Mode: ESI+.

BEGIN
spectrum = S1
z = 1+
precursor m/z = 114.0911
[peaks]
1. 68.050 [155] = C4H6N+
2. 69.070 [176] = C5H9+
3. 79.054 [152] = C6H7+
4. 86.072 [165]
5. 102.068 [140]
6. 114.092 [999] = C6H12NO+ (precursor)
END
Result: Ion formula C6H12NO+; adduct and structure open. Estimated probability 1.00. Elutes at 1349 s. CE 53.
Ranked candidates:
  30% Leucine, CC(C)CC(N)C(=O)O as [M+H-H2O]+
  4% Caprolactam, OC1=NCCCCC1 as [M+H]+
  4% 7-oxabicyclo[4.1.0]heptan-3-amine, NC1CCC2OC2C1 as [M+H]+
  62% none of these

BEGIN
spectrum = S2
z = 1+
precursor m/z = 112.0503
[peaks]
1. 67.029 [94] = C3H3N2+
2. 91.950 [95]
3. 94.041 [122] = C4H4N3+
4. 95.024 [376] = C4H3N2O+
5. 96.045 [122]
6. 112.051 [999] = C4H6N3O+ (precursor)
END
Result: C4H6N3O+; most likely C4H5N3O as [M+H]+. No structure assigned. Estimated probability 0.94. Elutes at 1350 s. CE 53.
Ranked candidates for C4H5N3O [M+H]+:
  34% Cytosine, N=c1ccnc(O)[nH]1
  66% none of these

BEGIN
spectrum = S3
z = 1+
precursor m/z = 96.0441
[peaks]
1. 55.038 [48]
2. 75.095 [53]
3. 79.042 [288] = C5H5N+•
4. 86.047 [51]
5. 96.045 [999] = C5H6NO+ (precursor)
END
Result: Ion formula C5H6NO+; adduct and structure open. Possibly formed in the source. Estimated probability 1.00. Elutes at 1409 s. CE 53.

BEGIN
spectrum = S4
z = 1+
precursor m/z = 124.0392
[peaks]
1. 80.050 [486] = C5H6N+
2. 81.053 [193]
3. 96.045 [518] = C5H6NO+
4. 124.040 [999] = C6H6NO2+ (precursor)
END
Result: C6H6NO2+; most likely C6H5NO2 as [M+H]+. No structure assigned. Class: Pyridines and derivatives. Estimated probability 0.98. Elutes at 1419 s. CE 53.
Ranked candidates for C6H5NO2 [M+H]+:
  32% nicotinic acid, O=C(O)c1cccnc1
  18% Isonicotinic acid, O=C(O)c1ccncc1
  50% none of these

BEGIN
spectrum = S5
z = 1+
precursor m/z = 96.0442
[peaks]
1. 54.034 [83] = C3H4N+
2. 55.038 [85]
3. 68.050 [106] = C4H6N+
4. 79.042 [300] = C5H5N+•
5. 96.045 [999] = C5H6NO+ (precursor)
END
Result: Ion formula C5H6NO+; adduct and structure open. Possibly formed in the source. Estimated probability 1.00. Elutes at 1435 s. CE 53.

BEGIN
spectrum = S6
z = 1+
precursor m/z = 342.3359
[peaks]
1. 57.070 [619] = C4H9+
2. 67.968 [268]
3. 72.979 [287]
4. 162.193 [282]
5. 283.264 [999] = C18H35O2+
6. 342.335 [387] = C21H44NO2+ (precursor)
END
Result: Ion formula C21H44NO2+; adduct and structure open. Estimated probability 0.98. Elutes at 1634 s. CE 53.
Ranked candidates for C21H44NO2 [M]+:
  28% hexadecanoylcholine, CCCCCCCCCCCCCCCC(=O)OCC[N+](C)(C)C
  72% none of these

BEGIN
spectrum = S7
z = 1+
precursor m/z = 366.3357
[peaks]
1. 55.055 [358] = C4H7+
2. 67.055 [999] = C5H7+
3. 77.110 [247]
4. 81.070 [585] = C6H9+
5. 95.086 [253] = C7H11+
6. 137.986 [258]
7. 233.847 [253]
8. 239.180 [219]
9. 366.338 [572] = C23H44NO2+ (precursor)
END
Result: Ion formula C23H44NO2+; adduct and structure open. Estimated probability 0.99. Elutes at 1677 s. CE 53.

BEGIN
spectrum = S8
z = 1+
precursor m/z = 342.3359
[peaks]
1. 57.070 [771] = C4H9+
2. 108.849 [318]
3. 141.026 [327]
4. 283.263 [656] = C18H35O2+
5. 342.337 [999] = C21H44NO2+ (precursor)
END
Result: Ion formula C21H44NO2+; adduct and structure open. Estimated probability 0.98. Elutes at 1680 s. CE 53.

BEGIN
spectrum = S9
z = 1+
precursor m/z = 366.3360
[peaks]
1. 55.055 [434] = C4H7+
2. 65.039 [260] = C5H5+
3. 67.055 [999] = C5H7+
4. 79.054 [475] = C6H7+
5. 81.070 [483] = C6H9+
6. 366.338 [798] = C23H44NO2+ (precursor)
END
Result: Ion formula C23H44NO2+; adduct and structure open. Estimated probability 0.99. Elutes at 1700 s. CE 53.

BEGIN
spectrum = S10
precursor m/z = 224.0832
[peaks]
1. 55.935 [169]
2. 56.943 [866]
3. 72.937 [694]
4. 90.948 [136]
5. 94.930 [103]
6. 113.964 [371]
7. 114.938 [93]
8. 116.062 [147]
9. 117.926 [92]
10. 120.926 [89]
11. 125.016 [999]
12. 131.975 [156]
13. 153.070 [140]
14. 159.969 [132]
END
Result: No annotation. Elutes at 1781 s. CE 53.

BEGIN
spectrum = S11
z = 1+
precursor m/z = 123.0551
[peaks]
1. 68.058 [212]
2. 80.050 [784] = C5H6N+
3. 95.061 [291] = C5H7N2+
4. 95.069 [635]
5. 96.045 [298] = C5H6NO+
6. 96.075 [330]
7. 113.887 [171]
8. 123.056 [999] = C6H7N2O+ (precursor)
END
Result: C6H6N2O, seen as [M+H]+; assigned to Nicotinamide, NC(=O)c1cccnc1. Class: Pyridines and derivatives. Estimated probability 0.91. Elutes at 1785 s. CE 53.
Ranked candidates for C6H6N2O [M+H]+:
  91% Nicotinamide, NC(=O)c1cccnc1
  9% none of these

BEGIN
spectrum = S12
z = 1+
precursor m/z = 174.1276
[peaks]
1. 85.103 [406]
2. 91.055 [471] = C7H7+
3. 144.082 [819] = C10H10N+
4. 174.129 [999] = C12H16N+ (precursor)
END
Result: Ion formula C12H16N+; adduct and structure open. Estimated probability 0.96. Elutes at 1830 s. CE 53.

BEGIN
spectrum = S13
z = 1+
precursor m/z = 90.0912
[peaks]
1. 56.926 [127]
2. 70.065 [148]
3. 72.081 [999] = C4H10N+
4. 90.092 [476] = C4H12NO+ (precursor)
END
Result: C4H12NO+; most likely C4H11NO as [M+H]+. No structure assigned. Estimated probability 0.93. Elutes at 1862 s. CE 53.
Ranked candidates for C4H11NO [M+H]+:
  41% Dimethylethanolamine, CN(C)CCO
  11% 2-(ethylamino)ethanol, CCNCCO
  5% propan-2-yloxymethanamine, CC(C)OCN
  43% none of these

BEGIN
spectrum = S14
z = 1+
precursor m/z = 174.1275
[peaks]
1. 51.970 [838]
2. 90.056 [821]
3. 106.066 [836] = C7H8N+
4. 144.082 [982] = C10H10N+
5. 158.097 [999] = C11H12N+
END
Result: Ion formula C12H16N+; adduct and structure open. Estimated probability 1.00. Elutes at 1933 s. CE 53.
Ranked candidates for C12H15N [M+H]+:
  34% 2,2,4-Trimethyl-1,2-dihydroquinoline, CC1=CC(C)(C)Nc2ccccc21
  12% 1,3,3-trimethyl-2-methylideneindole, C=C1N(C)c2ccccc2C1(C)C
  3% 2,4,6-trimethyl-1,2-dihydroquinoline, CC1=CC(C)Nc2ccc(C)cc21
  51% none of these

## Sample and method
Organism: Rattus norvegicus
Mass spectrometer: Thermo Q Exactive Orbitrap
Treatment: fluoxetine
Time: 3 weeks treatment
Material: serum
Dose: 15 mg/kg/day
Health: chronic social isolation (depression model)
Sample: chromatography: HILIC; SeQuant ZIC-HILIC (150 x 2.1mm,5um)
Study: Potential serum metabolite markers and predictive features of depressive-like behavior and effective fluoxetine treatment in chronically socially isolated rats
